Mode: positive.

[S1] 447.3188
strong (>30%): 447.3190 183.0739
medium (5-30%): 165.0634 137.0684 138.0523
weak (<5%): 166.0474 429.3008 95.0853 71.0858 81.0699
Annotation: Ion C24H44N2NaO4+, likely [M+Na]+ of C24H44N2O4; structure open. Another ion of the same compound would help confirm this. (p = 0.87). Retention time: 7.1 min.
Fragment ions: 71.0858 = C5H11+; 81.0699 = C6H9+; 95.0853 = C7H11+; 137.0684 = C5H10N2NaO+; 138.0523 = C5H9NNaO2+; 165.0634 = C6H10N2NaO2+; 166.0474 = C6H9NNaO3+; 183.0739 = C6H12N2NaO3+; 447.3190 = precursor

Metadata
Source given for the study: environmental samples
Mass spectrometer: Q Exactive
Method: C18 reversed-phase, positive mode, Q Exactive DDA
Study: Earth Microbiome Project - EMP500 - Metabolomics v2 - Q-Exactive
